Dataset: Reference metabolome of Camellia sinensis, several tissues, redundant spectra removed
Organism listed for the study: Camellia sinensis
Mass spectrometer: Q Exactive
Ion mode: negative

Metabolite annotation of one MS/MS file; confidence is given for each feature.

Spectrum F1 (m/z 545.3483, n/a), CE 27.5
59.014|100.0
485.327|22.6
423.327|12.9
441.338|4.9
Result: Ion formula C32H49O7-; adduct and structure open. (p = 1.00).
Annotated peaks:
- 485.327 C30H45O5-
- 441.338 C29H45O3-
- 423.327 C29H43O2-
- 59.014 C2H3O2-

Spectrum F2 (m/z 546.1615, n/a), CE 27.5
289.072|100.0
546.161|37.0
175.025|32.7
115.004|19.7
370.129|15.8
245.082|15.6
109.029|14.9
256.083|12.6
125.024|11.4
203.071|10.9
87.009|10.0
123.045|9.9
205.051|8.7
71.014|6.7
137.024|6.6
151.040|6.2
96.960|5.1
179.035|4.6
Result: Ion formula probably C26H28NO12-. (p = 0.82).
Annotated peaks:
- 546.161 C26H28NO12- precursor
- 370.129 C20H20NO6-
- 289.072 C15H13O6-
- 256.083 C11H14NO6-
- 245.082 C14H13O4-
- 205.051 C11H9O4-
- 203.071 C12H11O3-
- 179.035 C9H7O4-
- 175.025 C6H7O6-
- 151.040 C8H7O3-
- 137.024 C7H5O3-
- 125.024 C6H5O3-
- 123.045 C7H7O2-
- 115.004 C4H3O4-
- 109.029 C6H5O2-
- 87.009 C3H3O3-
- 71.014 C3H3O2-

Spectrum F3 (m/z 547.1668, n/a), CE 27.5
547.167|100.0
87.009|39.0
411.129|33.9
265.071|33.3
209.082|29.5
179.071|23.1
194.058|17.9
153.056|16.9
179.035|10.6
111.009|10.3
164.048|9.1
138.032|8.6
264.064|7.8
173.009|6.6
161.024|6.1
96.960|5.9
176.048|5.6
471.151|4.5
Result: Ion formula probably C23H31O15-. (p = 0.85).
Annotated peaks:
- 547.167 C23H31O15- precursor
- 471.151 C21H27O12-
- 411.129 C19H23O10-
- 265.071 C13H13O6-
- 264.064 C13H12O6-•
- 209.082 C11H13O4-
- 194.058 C10H10O4-•
- 179.071 C10H11O3-
- 179.035 C9H7O4-
- 176.048 C10H8O3-•
- 173.009 C6H5O6-
- 164.048 C9H8O3-•
- 161.024 C9H5O3-
- 153.056 C8H9O3-
- 138.032 C7H6O3-•
- 111.009 C5H3O3-
- 87.009 C3H3O3-

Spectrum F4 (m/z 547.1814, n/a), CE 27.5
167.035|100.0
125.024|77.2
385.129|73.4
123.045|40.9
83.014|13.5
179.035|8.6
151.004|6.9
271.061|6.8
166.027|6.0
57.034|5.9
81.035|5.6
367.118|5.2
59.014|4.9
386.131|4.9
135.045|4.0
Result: Ion C27H31O12-, likely [M-H]- of C27H32O12; structure open. (p = 0.98).
Annotated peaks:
- 385.129 C21H21O7-
- 271.061 C15H11O5-
- 179.035 C9H7O4-
- 167.035 C8H7O4-
- 135.045 C8H7O2-
- 125.024 C6H5O3-
- 123.045 C7H7O2-
- 83.014 C4H3O2-
- 81.035 C5H5O-
- 59.014 C2H3O2-
- 57.034 C3H5O-

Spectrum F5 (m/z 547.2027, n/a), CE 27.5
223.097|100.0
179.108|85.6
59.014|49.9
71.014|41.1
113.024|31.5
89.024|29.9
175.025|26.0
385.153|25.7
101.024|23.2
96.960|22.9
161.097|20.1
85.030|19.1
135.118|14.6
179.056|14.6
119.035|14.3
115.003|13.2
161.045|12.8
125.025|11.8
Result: Ion formula C24H35O14-; adduct and structure open. (p = 0.99).
Annotated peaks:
- 223.097 C12H15O4-
- 179.108 C11H15O2-
- 179.056 C6H11O6-
- 175.025 C6H7O6-
- 161.097 C11H13O-
- 161.045 C6H9O5-
- 135.118 C10H15-
- 125.025 C6H5O3-
- 119.035 C4H7O4-
- 115.003 C4H3O4-
- 113.024 C5H5O3-
- 101.024 C4H5O3-
- 89.024 C3H5O3-
- 85.030 C4H5O2-
- 71.014 C3H3O2-
- 59.014 C2H3O2-

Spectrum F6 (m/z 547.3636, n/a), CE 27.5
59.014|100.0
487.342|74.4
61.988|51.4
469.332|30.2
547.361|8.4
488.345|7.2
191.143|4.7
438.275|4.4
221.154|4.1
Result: Ion formula C32H51O7-; adduct and structure open. (p = 1.00).
Annotated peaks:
- 547.361 C32H51O7- precursor
- 487.342 C30H47O5-
- 469.332 C30H45O4-
- 59.014 C2H3O2-

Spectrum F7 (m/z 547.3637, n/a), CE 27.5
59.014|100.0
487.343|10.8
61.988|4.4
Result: Ion formula C32H51O7-; adduct and structure open. (p = 1.00).
Annotated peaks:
- 487.343 C30H47O5-
- 59.014 C2H3O2-

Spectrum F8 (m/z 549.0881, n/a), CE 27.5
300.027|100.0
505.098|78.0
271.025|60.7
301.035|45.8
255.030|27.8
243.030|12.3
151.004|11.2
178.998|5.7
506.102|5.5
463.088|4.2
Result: Ion C24H21O15-, likely [M-H]- of C24H22O15; structure open. Likely class: Flavonoids. (p = 0.99).
Structure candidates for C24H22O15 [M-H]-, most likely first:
- Quercetin 3-O-malonylglucoside, O=C(O)CC(=O)OCC1OC(Oc2c(-c3ccc(O)c(O)c3)oc3cc(O)cc(O)c3c2=O)C(O)C(O)C1O: 0.30
- O=C(O)CC(=O)OC1C(Oc2c(-c3ccc(O)c(O)c3)oc3cc(O)cc(O)c3c2=O)OC(CO)C(O)C1O: 0.08
- O=C(O)CC(=O)OC1C(O)C(CO)OC(Oc2c(-c3ccc(O)c(O)c3)oc3cc(O)cc(O)c3c2=O)C1O: 0.06
- something else: 0.56
Annotated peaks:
- 505.098 C23H21O13-
- 463.088 C21H19O12-
- 300.027 C15H8O7-•
- 243.030 C13H7O5-

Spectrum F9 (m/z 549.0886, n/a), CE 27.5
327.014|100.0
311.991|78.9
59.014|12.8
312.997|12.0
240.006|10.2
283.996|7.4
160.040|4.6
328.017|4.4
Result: Ion formula C24H21O15-; adduct and structure open. (p = 0.98).
Structure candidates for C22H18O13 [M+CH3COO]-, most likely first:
- Nyssoside, COc1c(OC2OC(CO)C(O)C(O)C2O)cc2c(=O)oc3c4c(cc5c(=O)oc1c2c35)OCO4: 0.15
- something else: 0.85
Annotated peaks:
- 59.014 C2H3O2-

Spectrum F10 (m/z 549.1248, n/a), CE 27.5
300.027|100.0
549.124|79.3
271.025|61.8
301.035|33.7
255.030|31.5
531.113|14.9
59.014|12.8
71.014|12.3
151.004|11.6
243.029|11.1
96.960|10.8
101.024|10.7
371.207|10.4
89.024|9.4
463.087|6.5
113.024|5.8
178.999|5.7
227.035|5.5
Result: Ion C25H25O14-, likely [M-H]- of C25H26O14; structure open. Likely class: Flavonoids. (p = 0.99).
Structure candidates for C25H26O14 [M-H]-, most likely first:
- CC(O)CC(=O)OCC1OC(Oc2c(-c3ccc(O)c(O)c3)oc3cc(O)cc(O)c3c2=O)C(O)C(O)C1O (in silico): 0.18
- something else: 0.82
Annotated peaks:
- 549.124 C25H25O14- precursor
- 531.113 C25H23O13-
- 463.087 C21H19O12-
- 300.027 C15H8O7-•
- 227.035 C13H7O4-
- 113.024 C5H5O3-
- 101.024 C4H5O3-
- 89.024 C3H5O3-
- 71.014 C3H3O2-
- 59.014 C2H3O2-

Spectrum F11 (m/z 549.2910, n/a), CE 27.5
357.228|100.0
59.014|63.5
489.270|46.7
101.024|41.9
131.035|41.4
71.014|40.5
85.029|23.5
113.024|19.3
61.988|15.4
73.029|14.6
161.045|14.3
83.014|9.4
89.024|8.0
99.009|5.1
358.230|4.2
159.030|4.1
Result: Ion formula C26H45O12-; adduct and structure open. (p = 0.99).
Annotated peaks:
- 489.270 C24H41O10-
- 357.228 C19H33O6-
- 161.045 C6H9O5-
- 159.030 C6H7O5-
- 131.035 C5H7O4-
- 113.024 C5H5O3-
- 101.024 C4H5O3-
- 99.009 C4H3O3-
- 89.024 C3H5O3-
- 85.029 C4H5O2-
- 83.014 C4H3O2-
- 73.029 C3H5O2-
- 71.014 C3H3O2-
- 59.014 C2H3O2-

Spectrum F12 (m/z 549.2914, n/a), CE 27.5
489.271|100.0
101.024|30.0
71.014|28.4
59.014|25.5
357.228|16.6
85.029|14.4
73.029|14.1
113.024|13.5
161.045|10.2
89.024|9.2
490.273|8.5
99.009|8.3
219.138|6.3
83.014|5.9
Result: Ion formula C26H45O12-; adduct and structure open. (p = 0.99).
Annotated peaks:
- 489.271 C24H41O10-
- 357.228 C19H33O6-
- 161.045 C6H9O5-
- 113.024 C5H5O3-
- 101.024 C4H5O3-
- 99.009 C4H3O3-
- 89.024 C3H5O3-
- 85.029 C4H5O2-
- 83.014 C4H3O2-
- 73.029 C3H5O2-
- 71.014 C3H3O2-
- 59.014 C2H3O2-

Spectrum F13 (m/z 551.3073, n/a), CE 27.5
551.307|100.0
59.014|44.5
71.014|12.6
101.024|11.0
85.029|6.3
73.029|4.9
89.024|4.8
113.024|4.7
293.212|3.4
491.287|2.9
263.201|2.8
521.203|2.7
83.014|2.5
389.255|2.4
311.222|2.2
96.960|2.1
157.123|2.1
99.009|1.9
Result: Ion C26H47O12-, likely [M-H]- of C26H48O12; structure open. Likely class: Fatty Acyls. (p = 0.97).
Annotated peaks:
- 551.307 C26H47O12- precursor
- 491.287 C24H43O10-
- 389.255 C20H37O7-
- 293.212 C18H29O3-
- 157.123 C9H17O2-
- 113.024 C5H5O3-
- 101.024 C4H5O3-
- 99.009 C4H3O3-
- 89.024 C3H5O3-
- 85.029 C4H5O2-
- 83.014 C4H3O2-
- 73.029 C3H5O2-
- 71.014 C3H3O2-
- 59.014 C2H3O2-

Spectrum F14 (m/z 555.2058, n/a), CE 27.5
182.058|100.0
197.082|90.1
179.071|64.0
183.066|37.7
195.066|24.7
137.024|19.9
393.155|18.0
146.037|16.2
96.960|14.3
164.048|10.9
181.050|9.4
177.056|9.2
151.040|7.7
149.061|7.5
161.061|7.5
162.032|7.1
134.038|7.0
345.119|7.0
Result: Ion C26H35O13-, likely [M-H]- of C26H36O13; structure open. Likely class: Lignan glycosides. (p = 0.99).
Annotated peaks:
- 393.155 C20H25O8-
- 345.119 C15H21O9-
- 197.082 C10H13O4-
- 195.066 C10H11O4-
- 183.066 C9H11O4-
- 182.058 C9H10O4-•
- 181.050 C9H9O4-
- 179.071 C10H11O3-
- 177.056 C10H9O3-
- 164.048 C9H8O3-•
- 161.061 C10H9O2-
- 151.040 C8H7O3-
- 149.061 C9H9O2-
- 146.037 C9H6O2-•
- 137.024 C7H5O3-

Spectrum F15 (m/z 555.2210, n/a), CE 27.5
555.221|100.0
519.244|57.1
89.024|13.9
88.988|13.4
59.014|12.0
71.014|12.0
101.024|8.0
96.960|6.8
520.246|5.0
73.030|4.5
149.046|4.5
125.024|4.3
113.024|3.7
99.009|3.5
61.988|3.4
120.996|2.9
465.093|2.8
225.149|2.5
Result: Ion C24H40ClO12-, likely [M+Cl]- of C24H40O12; structure open. (p = 0.96).
Annotated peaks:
- 555.221 C24H40ClO12- precursor
- 519.244 C24H39O12-
- 225.149 C13H21O3-
- 149.046 C5H9O5-
- 125.024 C6H5O3-
- 113.024 C5H5O3-
- 101.024 C4H5O3-
- 99.009 C4H3O3-
- 89.024 C3H5O3-
- 88.988 C2HO4-
- 73.030 C3H5O2-
- 71.014 C3H3O2-
- 59.014 C2H3O2-

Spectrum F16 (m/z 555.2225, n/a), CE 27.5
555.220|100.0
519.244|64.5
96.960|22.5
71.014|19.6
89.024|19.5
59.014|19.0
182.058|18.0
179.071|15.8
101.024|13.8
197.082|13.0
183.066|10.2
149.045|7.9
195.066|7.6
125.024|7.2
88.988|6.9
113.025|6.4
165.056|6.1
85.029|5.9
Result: Ion C24H40ClO12-, likely [M+Cl]- of C24H40O12; structure open. (p = 0.93).
Annotated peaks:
- 555.220 C24H40ClO12- precursor
- 519.244 C24H39O12-
- 197.082 C10H13O4-
- 195.066 C10H11O4-
- 183.066 C9H11O4-
- 182.058 C9H10O4-•
- 179.071 C10H11O3-
- 165.056 C9H9O3-
- 149.045 C5H9O5-
- 125.024 C6H5O3-
- 113.025 C5H5O3-
- 101.024 C4H5O3-
- 89.024 C3H5O3-
- 88.988 C2HO4-
- 85.029 C4H5O2-
- 71.014 C3H3O2-
- 59.014 C2H3O2-

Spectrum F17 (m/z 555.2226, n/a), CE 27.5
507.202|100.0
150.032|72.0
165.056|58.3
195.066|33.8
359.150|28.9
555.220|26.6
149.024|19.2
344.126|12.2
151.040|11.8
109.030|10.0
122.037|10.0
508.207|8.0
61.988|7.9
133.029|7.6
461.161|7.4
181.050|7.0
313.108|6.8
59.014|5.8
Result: Ion formula C30H35O10-; adduct and structure open. (p = 0.99).
Annotated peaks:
- 555.220 C30H35O10- precursor
- 507.202 C29H31O8-
- 461.161 C27H25O7-
- 359.150 C20H23O6-
- 344.126 C19H20O6-•
- 313.108 C18H17O5-
- 195.066 C10H11O4-
- 181.050 C9H9O4-
- 165.056 C9H9O3-
- 151.040 C8H7O3-
- 150.032 C8H6O3-•
- 149.024 C8H5O3-
- 133.029 C8H5O2-
- 122.037 C7H6O2-•
- 109.030 C6H5O2-
- 59.014 C2H3O2-

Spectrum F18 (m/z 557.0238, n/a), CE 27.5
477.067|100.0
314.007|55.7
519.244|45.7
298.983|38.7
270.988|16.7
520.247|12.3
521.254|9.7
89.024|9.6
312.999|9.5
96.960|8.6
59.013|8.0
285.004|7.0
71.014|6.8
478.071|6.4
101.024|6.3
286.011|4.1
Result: Ion C21H17O16S-, likely [M-H]- of C21H18O16S; structure open. (p = 0.98).
Annotated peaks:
- 477.067 C21H17O13-
- 101.024 C4H5O3-
- 96.960 HO4S-
- 89.024 C3H5O3-
- 71.014 C3H3O2-
- 59.013 C2H3O2-

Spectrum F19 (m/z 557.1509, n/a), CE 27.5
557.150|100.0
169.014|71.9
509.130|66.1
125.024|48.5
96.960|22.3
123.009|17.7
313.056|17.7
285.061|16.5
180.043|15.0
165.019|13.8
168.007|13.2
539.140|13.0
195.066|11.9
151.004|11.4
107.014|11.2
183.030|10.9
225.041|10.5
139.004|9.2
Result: Ion C24H29O15-, likely [M-H]- of C24H30O15; structure open. (p = 0.98).
Annotated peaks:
- 557.150 C24H29O15- precursor
- 509.130 C23H25O13-
- 313.056 C13H13O9-
- 285.061 C12H13O8-
- 225.041 C10H9O6-
- 195.066 C10H11O4-
- 183.030 C8H7O5-
- 180.043 C9H8O4-•
- 169.014 C7H5O5-
- 168.007 C7H4O5-•
- 165.019 C8H5O4-
- 125.024 C6H5O3-

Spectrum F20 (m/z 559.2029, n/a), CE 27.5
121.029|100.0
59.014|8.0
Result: Ion formula C25H35O14-; adduct and structure open. (p = 0.94).
Annotated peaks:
- 121.029 C7H5O2-
- 59.014 C2H3O2-

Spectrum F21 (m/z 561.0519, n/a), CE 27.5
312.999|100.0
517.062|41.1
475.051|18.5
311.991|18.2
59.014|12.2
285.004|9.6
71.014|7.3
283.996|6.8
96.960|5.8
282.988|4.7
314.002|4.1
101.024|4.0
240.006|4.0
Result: Ion C24H17O16-, likely [M-H]- of C24H18O16; structure open. (p = 0.79).
Annotated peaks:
- 517.062 C23H17O14-
- 475.051 C21H15O13-
- 101.024 C4H5O3-
- 71.014 C3H3O2-
- 59.014 C2H3O2-

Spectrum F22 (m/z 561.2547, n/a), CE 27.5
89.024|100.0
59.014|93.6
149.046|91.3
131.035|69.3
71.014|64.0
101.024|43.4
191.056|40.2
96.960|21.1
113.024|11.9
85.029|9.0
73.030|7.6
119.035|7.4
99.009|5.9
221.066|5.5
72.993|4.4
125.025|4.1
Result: Ion formula C26H41O13-; adduct and structure open. (p = 0.99).
Annotated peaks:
- 221.066 C8H13O7-
- 191.056 C7H11O6-
- 149.046 C5H9O5-
- 131.035 C5H7O4-
- 125.025 C6H5O3-
- 119.035 C4H7O4-
- 113.024 C5H5O3-
- 101.024 C4H5O3-
- 99.009 C4H3O3-
- 89.024 C3H5O3-
- 85.029 C4H5O2-
- 73.030 C3H5O2-
- 72.993 C2HO3-
- 71.014 C3H3O2-
- 59.014 C2H3O2-

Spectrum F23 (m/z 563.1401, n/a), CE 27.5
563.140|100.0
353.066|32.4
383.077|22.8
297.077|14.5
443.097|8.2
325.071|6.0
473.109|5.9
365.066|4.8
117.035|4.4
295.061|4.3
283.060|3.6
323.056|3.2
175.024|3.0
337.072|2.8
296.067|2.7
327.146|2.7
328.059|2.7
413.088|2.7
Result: [M-H]- of C26H28O14: O=c1cc(-c2ccc(O)cc2)oc2c(C3OC(CO)C(O)C(O)C3O)c(O)c(C3OC(CO)C(O)C3O)c(O)c12, or an isomer much like it. (p = 0.99).
Structure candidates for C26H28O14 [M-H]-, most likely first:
- Schaftoside, O=c1cc(-c2ccc(O)cc2)oc2c(C3OCC(O)C(O)C3O)c(O)c(C3OC(CO)C(O)C(O)C3O)c(O)c12: 0.14
- Isoschaftoside, O=c1cc(-c2ccc(O)cc2)oc2c(C3OC(CO)C(O)C(O)C3O)c(O)c(C3OCC(O)C(O)C3O)c(O)c12: 0.11
- Apigenin 6-C-glucoside 8-C-arabinoside, O=c1cc(-c2ccc(O)cc2)oc2c(C3OC(CO)C(O)C3O)c(O)c(C3OC(CO)C(O)C(O)C3O)c(O)c12: 0.05
- O=c1cc(-c2ccc(O)cc2)oc2c(C3OC(CO)C(O)C(O)C3O)c(O)c(C3OC(CO)C(O)C3O)c(O)c12: 0.03
- something else: 0.67
Annotated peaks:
- 563.140 C26H27O14- precursor
- 473.109 C23H21O11-
- 413.088 C21H17O9-
- 383.077 C20H15O8-
- 365.066 C20H13O7-
- 353.066 C19H13O7-
- 337.072 C19H13O6-
- 325.071 C18H13O6-
- 323.056 C18H11O6-
- 297.077 C17H13O5-
- 295.061 C17H11O5-
- 175.024 C6H7O6-
- 117.035 C8H5O-

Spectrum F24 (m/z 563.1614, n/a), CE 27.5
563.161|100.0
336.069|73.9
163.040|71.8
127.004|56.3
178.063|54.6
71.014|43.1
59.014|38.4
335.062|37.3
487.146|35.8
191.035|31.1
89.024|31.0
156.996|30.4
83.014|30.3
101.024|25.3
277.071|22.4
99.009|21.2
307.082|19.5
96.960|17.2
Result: Ion formula C23H31O16-; adduct and structure open. (p = 0.99).
Annotated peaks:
- 563.161 C23H31O16- precursor
- 487.146 C21H27O13-
- 336.069 C12H16O11-•
- 335.062 C12H15O11-
- 307.082 C15H15O7-
- 277.071 C14H13O6-
- 191.035 C10H7O4-
- 178.063 C10H10O3-•
- 163.040 C9H7O3-
- 127.004 C5H3O4-
- 101.024 C4H5O3-
- 99.009 C4H3O3-
- 89.024 C3H5O3-
- 83.014 C4H3O2-
- 71.014 C3H3O2-
- 59.014 C2H3O2-

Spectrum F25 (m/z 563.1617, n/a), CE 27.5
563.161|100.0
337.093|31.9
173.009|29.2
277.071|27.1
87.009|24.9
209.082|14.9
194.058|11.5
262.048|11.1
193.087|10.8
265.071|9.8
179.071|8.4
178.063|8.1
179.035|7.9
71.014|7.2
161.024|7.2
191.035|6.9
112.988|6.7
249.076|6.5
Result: Ion formula probably C23H31O16-. (p = 0.83).
Annotated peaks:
- 563.161 C23H31O16- precursor
- 337.093 C16H17O8-
- 277.071 C14H13O6-
- 265.071 C13H13O6-
- 262.048 C13H10O6-•
- 249.076 C13H13O5-
- 209.082 C11H13O4-
- 194.058 C10H10O4-•
- 193.087 C11H13O3-
- 191.035 C10H7O4-
- 179.071 C10H11O3-
- 179.035 C9H7O4-
- 178.063 C10H10O3-•
- 173.009 C6H5O6-
- 161.024 C9H5O3-
- 112.988 C4HO4-
- 87.009 C3H3O3-
- 71.014 C3H3O2-

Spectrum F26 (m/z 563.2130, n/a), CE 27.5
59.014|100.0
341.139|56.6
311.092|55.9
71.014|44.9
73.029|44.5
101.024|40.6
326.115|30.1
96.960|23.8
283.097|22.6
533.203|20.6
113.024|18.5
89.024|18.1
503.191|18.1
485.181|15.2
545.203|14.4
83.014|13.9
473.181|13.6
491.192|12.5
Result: Ion formula C28H35O12-; adduct and structure open. (p = 0.99).
Annotated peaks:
- 545.203 C28H33O11-
- 533.203 C27H33O11-
- 491.192 C25H31O10-
- 485.181 C26H29O9-
- 473.181 C25H29O9-
- 341.139 C20H21O5-
- 326.115 C19H18O5-•
- 311.092 C18H15O5-
- 113.024 C5H5O3-
- 101.024 C4H5O3-
- 89.024 C3H5O3-
- 83.014 C4H3O2-
- 73.029 C3H5O2-
- 71.014 C3H3O2-
- 59.014 C2H3O2-

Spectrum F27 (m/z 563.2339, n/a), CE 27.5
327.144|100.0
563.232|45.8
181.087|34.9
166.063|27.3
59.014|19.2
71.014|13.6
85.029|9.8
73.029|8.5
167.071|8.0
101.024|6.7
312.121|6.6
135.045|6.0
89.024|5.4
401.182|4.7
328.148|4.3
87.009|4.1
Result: C25H39O14- fits the precursor and fragments; [M+HCOO]- of C24H38O12. Structure not assigned.
Annotated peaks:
- 563.232 C25H39O14- precursor
- 401.182 C19H29O9-
- 327.144 C16H23O7-
- 181.087 C10H13O3-
- 167.071 C9H11O3-
- 166.063 C9H10O3-•
- 135.045 C8H7O2-
- 101.024 C4H5O3-
- 89.024 C3H5O3-
- 87.009 C3H3O3-
- 85.029 C4H5O2-
- 73.029 C3H5O2-
- 71.014 C3H3O2-
- 59.014 C2H3O2-

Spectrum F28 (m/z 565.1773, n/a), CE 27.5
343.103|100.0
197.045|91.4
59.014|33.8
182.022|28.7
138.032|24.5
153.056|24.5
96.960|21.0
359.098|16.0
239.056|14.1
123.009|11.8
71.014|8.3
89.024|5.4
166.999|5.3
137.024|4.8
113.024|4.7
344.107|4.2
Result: Ion formula C23H33O16-; adduct and structure open. Likely class: Tannins. (p = 0.97).
Annotated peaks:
- 359.098 C15H19O10-
- 343.103 C15H19O9-
- 239.056 C11H11O6-
- 197.045 C9H9O5-
- 182.022 C8H6O5-•
- 153.056 C8H9O3-
- 138.032 C7H6O3-•
- 137.024 C7H5O3-
- 113.024 C5H5O3-
- 89.024 C3H5O3-
- 71.014 C3H3O2-
- 59.014 C2H3O2-

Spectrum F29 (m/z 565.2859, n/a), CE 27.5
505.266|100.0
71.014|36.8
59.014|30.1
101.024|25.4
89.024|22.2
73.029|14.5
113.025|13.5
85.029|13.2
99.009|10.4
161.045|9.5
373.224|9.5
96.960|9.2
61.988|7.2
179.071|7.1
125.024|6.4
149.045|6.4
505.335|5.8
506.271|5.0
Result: Ion C26H45O13-, likely [M+CH3COO]- of C24H42O11; structure open. (p = 0.91).
Annotated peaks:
- 505.266 C24H41O11-
- 373.224 C19H33O7-
- 179.071 C10H11O3-
- 161.045 C6H9O5-
- 149.045 C5H9O5-
- 125.024 C6H5O3-
- 113.025 C5H5O3-
- 101.024 C4H5O3-
- 99.009 C4H3O3-
- 89.024 C3H5O3-
- 85.029 C4H5O2-
- 73.029 C3H5O2-
- 71.014 C3H3O2-
- 59.014 C2H3O2-
